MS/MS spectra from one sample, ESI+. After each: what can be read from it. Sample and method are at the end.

{"SpectrumId": "F1", "PrecursorMz": 340.2490, "PrecursorCharge": "1+", "Energy": 30, "peaks": [[340.2486, 24, "C19H34NO4+ (precursor)"], [334.0919, 6], [322.1050, 5], [298.1017, 15], [281.1747, 8, "C16H25O4+ (C3H9N lost)"], [266.7525, 6], [259.1535, 5], [259.0583, 3], [228.1813, 6], [222.9738, 5], [207.0077, 6], [197.1543, 6, "C12H21O2+"], [178.2259, 12], [161.1335, 8, "C12H17+"], [152.0165, 6], [147.0802, 6, "C10H11O+"], [134.0683, 6], [121.1016, 6, "C9H13+"], [121.0649, 8, "C8H9O+"], [109.1013, 7, "C8H13+"], [95.0858, 11, "C7H11+"], [85.0287, 100, "C4H5O2+"], [81.0701, 12, "C6H9+"], [77.0112, 5], [67.0543, 8, "C5H7+"], [60.9486, 4], [60.0809, 13, "C3H10N+"]]}
-> Level 3: CAR 12:2 | C19H33NO4 | [M+H]+.

{"SpectrumId": "F2", "PrecursorMz": 955.5033, "PrecursorCharge": "1+", "Energy": 25, "peaks": [[852.2593, 4], [826.3724, 4], [791.9736, 4], [769.7183, 4], [755.1443, 4], [632.5583, 4], [566.6924, 6], [554.9214, 4], [549.1242, 5, "C25H25O14+"], [511.6893, 4], [511.2280, 21, "C36H31O3+"], [489.2452, 100, "C25H38NaO8+"], [489.1331, 29], [471.1212, 5], [391.8138, 5], [355.1136, 13], [354.2391, 8], [331.2239, 9, "C19H32NaO3+"], [322.0479, 4], [317.1201, 31], [313.8677, 5], [313.2136, 72, "C19H30NaO2+"], [313.1017, 14, "C25H13+"], [221.0028, 14], [217.0314, 6, "C6H10NaO7+"], [199.0212, 94, "C6H8NaO6+"], [178.2247, 16], [91.0752, 5, "C4H11O2+"]]}
-> Ion formula C50H76NaO16+; adduct and structure open. Class: Steroids and steroid derivatives. Confidence 0.98.

{"SpectrumId": "F3", "PrecursorMz": 479.2262, "PrecursorCharge": "1+", "Energy": 25, "peaks": [[479.2267, 57, "C23H36NaO9+ (precursor)"], [477.1813, 11], [418.2602, 3], [365.1420, 10], [347.1310, 4], [303.1937, 100, "C17H28NaO3+"], [285.1833, 8, "C17H26NaO2+"], [217.0324, 12, "C6H10NaO7+"], [199.0218, 3], [178.2270, 7], [165.0915, 23, "C10H13O2+"]]}
-> C23H36NaO9+; most likely C23H36O9 as [M+Na]+. No structure assigned. Confidence 0.95.

{"SpectrumId": "F4", "PrecursorMz": 479.2260, "PrecursorCharge": "1+", "Energy": 15, "peaks": [[479.2267, 100, "C23H36NaO9+ (precursor)"], [477.1786, 11], [476.8164, 2], [418.2582, 2], [303.2332, 4, "C20H31O2+"], [303.1938, 62, "C17H28NaO3+"], [285.1838, 5, "C17H26NaO2+"], [255.2111, 3, "C19H27+"], [217.0320, 6, "C6H10NaO7+"], [165.0914, 19, "C10H13O2+"]]}
-> C23H36NaO9+; most likely C23H36O9 as [M+Na]+. No structure assigned. Confidence 0.93.

{"SpectrumId": "F5", "PrecursorMz": 438.2700, "PrecursorCharge": "1+", "Energy": 20, "peaks": [[245.2114, 6, "C14H29O3+"], [227.2009, 100, "C14H27O2+"], [209.1904, 37, "C14H25O+"], [191.1798, 14, "C14H23+"]]}
-> C20H40NO9+; most likely C20H36O9 as [M+NH4]+. No structure assigned. Class: Fatty Acyls. Confidence 0.98.

{"SpectrumId": "F6", "PrecursorMz": 330.2643, "PrecursorCharge": "1+", "Energy": 20, "peaks": [[330.2639, 100, "C18H36NO4+ (precursor)"], [321.0516, 1], [313.2560, 1], [307.1546, 3], [306.9017, 2], [302.1264, 2], [288.9689, 1], [284.8841, 3], [271.1904, 21, "C15H27O4+ (C3H9N lost)"], [266.9103, 3], [266.8733, 6], [265.8766, 2], [248.9003, 11], [248.8624, 2], [230.8900, 4], [208.0571, 1], [179.0563, 1], [161.1324, 1, "C12H17+"], [151.1479, 3, "C11H19+"], [128.1359, 1], [95.0854, 2, "C7H11+"], [85.0286, 23, "C4H5O2+"], [75.0057, 1], [71.9979, 1], [60.0807, 4, "C3H10N+"]]}
-> [M+H]+ of CAR 11:0, C18H35NO4 (rule-based lipid annotation).

{"SpectrumId": "F7", "PrecursorMz": 316.2485, "PrecursorCharge": "1+", "Energy": 60, "peaks": [[85.0286, 100, "C4H5O2+"], [84.9596, 5], [60.0808, 5, "C3H10N+"], [57.0335, 5, "C3H5O+"], [56.9647, 6]]}
-> C17H33NO4, [M+H]+: CAR 10:0 or an isomer (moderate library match). Compound class: acylcarnitine. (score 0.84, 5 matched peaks).

{"SpectrumId": "F8", "PrecursorMz": 787.3166, "PrecursorCharge": "1+", "Energy": 25, "peaks": [[423.1488, 11, "C15H28NaO12+"], [405.1533, 100, "C19H26NaO8+"], [387.1432, 6, "C19H24NaO7+"], [229.1204, 95, "C13H18NaO2+"], [199.0216, 11, "C6H8NaO6+"], [161.1328, 6, "C12H17+"]]}
-> Ion formula C38H52NaO16+; adduct and structure open. Class: Organooxygen compounds. Confidence 0.97.

{"SpectrumId": "F9", "PrecursorMz": 316.2491, "PrecursorCharge": "1+", "Energy": 50, "peaks": [[213.9196, 3], [102.9703, 3], [85.0286, 100, "C4H5O2+"], [84.9597, 7], [60.0808, 5, "C3H10N+"]]}
-> Ion formula C17H34NO4+; adduct and structure open. Class: Fatty Acyls. Confidence 1.00.

{"SpectrumId": "F10", "PrecursorMz": 330.2645, "PrecursorCharge": "1+", "Energy": 80, "peaks": [[172.0757, 4], [167.0853, 4], [164.9156, 7], [146.0599, 4], [141.0696, 8, "C11H9+"], [130.9331, 5], [130.0651, 4, "C9H8N+"], [129.0701, 6, "C10H9+"], [128.0623, 4], [119.0854, 5, "C9H11+"], [118.0650, 4], [117.0699, 8, "C9H9+"], [116.0618, 4], [105.0699, 6, "C8H9+"], [102.9701, 6], [95.0493, 4], [91.0543, 16, "C7H7+"], [85.0286, 100, "C4H5O2+"], [84.9599, 25], [84.0808, 4], [81.0698, 7, "C6H9+"], [67.0542, 8, "C5H7+"], [60.0808, 8, "C3H10N+"], [57.0699, 4], [57.0335, 10, "C3H5O+"], [56.9650, 27], [55.0543, 5, "C4H7+"], [53.0023, 4]]}
-> Ion formula C18H36NO4+; adduct and structure open. Class: Fatty Acyls. Confidence 0.99.

{"SpectrumId": "F11", "PrecursorMz": 304.1912, "PrecursorCharge": "1+", "Energy": 25, "peaks": [[304.1914, 100, "C18H26NO3+ (precursor)"], [281.1431, 1], [281.1061, 1], [276.0766, 3], [264.0661, 2], [263.1325, 1], [219.1032, 2], [201.0914, 4, "C13H13O2+"], [194.1541, 3, "C12H20NO+"], [191.1072, 1], [183.0808, 1], [182.1544, 7, "C11H20NO+"], [182.1180, 4, "C10H16NO2+"], [177.0914, 1], [175.0758, 1], [173.0963, 1, "C12H13O+"], [168.1384, 1, "C10H18NO+"], [161.1330, 1], [159.0808, 1], [123.0444, 14, "C7H7O2+"], [112.0760, 5, "C6H10NO+"], [86.0968, 29, "C5H12N+"], [84.0811, 2, "C5H10N+"], [81.0704, 1]]}
-> Ion formula C18H26NO3+; adduct and structure open. Confidence 1.00.

{"SpectrumId": "F12", "PrecursorMz": 514.3588, "PrecursorCharge": "1+", "Energy": 20, "peaks": [[497.3333, 7, "C24H49O10+ (NH3 lost)"], [454.7210, 3], [411.2920, 4], [338.2387, 7], [285.2570, 4], [253.2947, 3], [247.1545, 5, "C12H23O5+"], [211.7765, 3], [207.0525, 4], [189.1122, 10, "C9H17O4+"], [178.2293, 6], [175.1329, 4, "C9H19O3+"], [167.2161, 4], [166.8484, 4], [131.0704, 100, "C6H11O3+"], [117.0909, 6, "C6H13O2+"], [103.0753, 15, "C5H11O2+"], [59.0493, 19, "C3H7O+"]]}
-> C24H52NO10+; most likely C24H48O10 as [M+NH4]+. No structure assigned. Confidence 0.94.
Ranked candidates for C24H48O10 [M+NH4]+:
- 16% CC(O)COC(C)COC(C)COC(C)COC(C)COC(C)COC(C)COC(C)C(=O)O (in silico)
- 8% CC(O)COC(C)COC(C)COC(C)C(=O)OC(C)COC(C)COC(C)COC(C)CO
- 4% CC(O)COC(C)COC(C)COC(C)COC(C)COC(C)COC(C)COCCC(=O)O
- 72% none of these

{"SpectrumId": "F13", "PrecursorMz": 532.3122, "PrecursorCharge": "1+", "Energy": 30, "peaks": [[532.3110, 93, "C26H46NO10+ (precursor)"], [477.2710, 4, "C23H41O10+ (C3H5N lost)"], [458.1862, 5], [435.0895, 6], [412.4626, 5], [382.7322, 5], [374.9909, 6], [356.2797, 16, "C20H38NO4+"], [328.9174, 5], [297.2060, 54, "C17H29O4+"], [261.0601, 18, "C10H13O8+"], [248.9513, 5], [195.1744, 11, "C13H23O+"], [189.1638, 5, "C14H21+"], [177.1636, 16, "C13H21+"], [172.9660, 3], [141.0180, 7, "C6H5O4+"], [100.0755, 12, "C5H10NO+"], [97.0283, 6, "C5H5O2+"], [95.0852, 7, "C7H11+"], [85.0286, 100, "C4H5O2+"], [69.0334, 5, "C4H5O+"], [54.0034, 5], [53.0064, 5]]}
-> Ion formula C26H46NO10+; adduct and structure open. Confidence 0.97.

{"SpectrumId": "F14", "PrecursorMz": 334.1683, "PrecursorCharge": "1+", "Energy": 20, "peaks": [[316.1588, 5, "C15H26NO4S+ (H2O lost)"], [311.1900, 6], [311.1166, 16], [311.0948, 6], [293.1063, 7], [292.1581, 10, "C13H26NO4S+ (C2H2O lost)"], [288.8800, 12], [288.1632, 36, "C14H26NO3S+ (CH2O2 lost)"], [287.8827, 12], [275.1312, 16, "C13H23O4S+ (C2H5NO lost)"], [274.1477, 14, "C13H24NO3S+ (C2H4O2 lost)"], [270.8696, 16], [270.1527, 31, "C14H24NO2S+ (CH2O2 + H2O lost)"], [269.8720, 23], [252.1420, 15, "C14H22NOS+ (CH6O4 lost)"], [246.1523, 13, "C12H24NO2S+ (C3H4O3 lost)"], [228.1420, 46, "C12H22NOS+"], [195.1742, 4], [164.0376, 3], [153.1276, 63, "C10H17O+"], [146.0273, 100, "C5H8NO2S+"], [135.1170, 7, "C10H15+"], [130.0501, 15, "C5H8NO3+"], [118.0324, 66, "C4H8NOS+"], [84.0444, 6, "C4H6NO+"], [83.0857, 5, "C6H11+"], [76.0218, 26, "C2H6NS+"], [69.0699, 9, "C5H9+"]]}
-> C15H28NO5S+; most likely C15H27NO5S as [M+H]+. No structure assigned. Class: Carboxylic acids and derivatives. Confidence 0.95.
Ranked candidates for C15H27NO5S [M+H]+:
- 11% CCCCCCCC(CC(=O)O)SCC(NC(C)=O)C(=O)O (in silico)
- 4% CCCCCCCC(O)CC(=O)SCC(NC(C)=O)C(=O)O (in silico)
- 85% none of these

{"SpectrumId": "F15", "PrecursorMz": 651.3726, "PrecursorCharge": "1+", "Energy": 40, "peaks": [[475.3393, 100, "C27H48NaO5+"], [475.2730, 6], [457.3289, 6, "C27H46NaO4+"], [457.2627, 10], [373.2053, 4]]}
-> C33H56NaO11+; most likely C33H56O11 as [M+Na]+. No structure assigned. Class: Steroids and steroid derivatives. Confidence 0.94.
Ranked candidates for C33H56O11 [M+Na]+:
- 15% CC(CC(CC(C)(C)O)OC1OC(C(=O)O)C(O)C(O)C1O)C1CCC2C3C(O)CC4CC(O)CCC4(C)C3CC(O)C12C
- 85% none of these

{"SpectrumId": "F16", "PrecursorMz": 651.3729, "PrecursorCharge": "1+", "Energy": 30, "peaks": [[651.3719, 6, "C33H56NaO11+ (precursor)"], [493.2853, 4], [475.3401, 100, "C27H48NaO5+"], [475.2805, 13], [457.2640, 5, "C20H41O11+"]]}
-> C33H56NaO11+; most likely C33H56O11 as [M+Na]+. No structure assigned. Class: Steroids and steroid derivatives. Confidence 0.96.
Ranked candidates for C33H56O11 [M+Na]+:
- 16% CC(CC(CC(C)(C)O)OC1OC(C(=O)O)C(O)C(O)C1O)C1CCC2C3C(O)CC4CC(O)CCC4(C)C3CC(O)C12C
- 84% none of these

{"SpectrumId": "F17", "PrecursorMz": 787.3158, "PrecursorCharge": "1+", "Energy": 30, "peaks": [[738.7548, 3], [706.4140, 5], [691.6470, 5], [606.1351, 5], [566.1110, 4], [533.9857, 5], [405.1529, 100, "C19H26NaO8+"], [399.1282, 3], [387.1415, 10, "C19H24NaO7+"], [337.0655, 5], [325.1430, 6, "C20H21O4+"], [295.1292, 5], [274.1764, 4], [259.1453, 5], [251.1014, 5], [229.1199, 71, "C13H18NaO2+"], [199.0218, 7, "C6H8NaO6+"], [161.1324, 8, "C12H17+"], [105.9504, 5], [95.1086, 4], [87.8915, 4], [63.8931, 5]]}
-> Ion formula C38H52NaO16+; adduct and structure open. Class: Organooxygen compounds. Confidence 0.97.

{"SpectrumId": "F18", "PrecursorMz": 408.2745, "PrecursorCharge": "1+", "Energy": 25, "peaks": [[408.2742, 100, "C23H38NO5+ (precursor)"], [404.1711, 4], [367.1392, 7], [258.9847, 4], [214.8072, 2], [209.1170, 12, "C12H17O3+"], [198.2376, 4], [161.1321, 10, "C12H17+"], [145.0494, 19, "C6H9O4+"], [125.8610, 4], [105.8883, 2], [85.0286, 35, "C4H5O2+"], [81.0004, 2], [60.0807, 5, "C3H10N+"], [56.0341, 4]]}
-> acylcarnitine; CAR 16:4;O; C23H37NO5; [M+H]+. The places of the oxygens and of any double bond are not determined.

{"SpectrumId": "F19", "PrecursorMz": 955.5032, "PrecursorCharge": "1+", "Energy": 10, "peaks": [[511.2262, 3], [489.2460, 100, "C25H38NaO8+"], [489.1354, 21, "C31H21O6+"]]}
-> Ion formula C50H76NaO16+; adduct and structure open. Confidence 0.92.

{"SpectrumId": "F20", "PrecursorMz": 304.1911, "PrecursorCharge": "1+", "Energy": 20, "peaks": [[304.1913, 100, "C18H26NO3+ (precursor)"], [281.1429, 1], [281.1066, 1], [276.0762, 1], [263.1327, 1], [219.1018, 2, "C13H15O3+ (C5H11N lost)"], [201.0915, 4, "C13H13O2+"], [194.1543, 3, "C12H20NO+"], [182.1544, 6, "C11H20NO+"], [182.1180, 1, "C10H16NO2+"], [168.1385, 1], [123.0444, 3, "C7H7O2+"], [112.0760, 1, "C6H10NO+"], [86.0968, 24, "C5H12N+"], [84.0810, 1]]}
-> Ion formula C18H26NO3+; adduct and structure open. Confidence 1.00.

{"SpectrumId": "F21", "PrecursorMz": 340.2489, "PrecursorCharge": "1+", "Energy": 20, "peaks": [[323.2379, 19], [305.2272, 6], [282.1787, 78], [281.2269, 12], [281.1754, 15, "C16H25O4+ (C3H9N lost)"], [231.1385, 10], [213.1645, 10, "C16H21+"], [213.1275, 8], [198.1575, 16], [198.0847, 6], [197.1540, 9, "C12H21O2+"], [197.0813, 7, "C10H13O4+"], [180.1467, 15], [179.1435, 10, "C12H19O+"], [161.1329, 7, "C12H17+"], [159.1172, 7, "C12H15+"], [152.1518, 8], [151.1485, 7, "C11H19+"], [144.1023, 10, "C7H14NO2+"], [137.1329, 7, "C10H17+"], [96.0893, 7], [95.0859, 13, "C7H11+"], [86.0321, 22], [85.0288, 91, "C4H5O2+"], [81.0702, 10, "C6H9+"], [60.0766, 18], [59.0732, 100], [58.0654, 67, "C3H8N+"]]}
-> [M+H]+ of CAR 12:2, C19H33NO4 (rule-based lipid annotation).

{"SpectrumId": "F22", "PrecursorMz": 340.2487, "PrecursorCharge": "1+", "Energy": 40, "peaks": [[246.9802, 6], [197.1537, 4, "C12H21O2+"], [190.0240, 4], [178.2274, 7], [163.0277, 4], [161.1324, 5, "C12H17+"], [144.1018, 5, "C7H14NO2+"], [131.0856, 5, "C10H11+"], [130.0102, 4], [109.1012, 3], [107.0856, 4], [95.0853, 9, "C7H11+"], [93.0698, 5, "C7H9+"], [91.0538, 4], [85.0286, 100, "C4H5O2+"], [81.0699, 9, "C6H9+"], [80.9479, 4], [69.0698, 4, "C5H9+"], [60.0807, 9, "C3H10N+"], [56.9647, 4], [55.0542, 6, "C4H7+"]]}
-> Ion formula C19H34NO4+; adduct and structure open. Class: Fatty Acyls. Confidence 1.00.

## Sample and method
Source given for the study: Homo sapiens
Dataset: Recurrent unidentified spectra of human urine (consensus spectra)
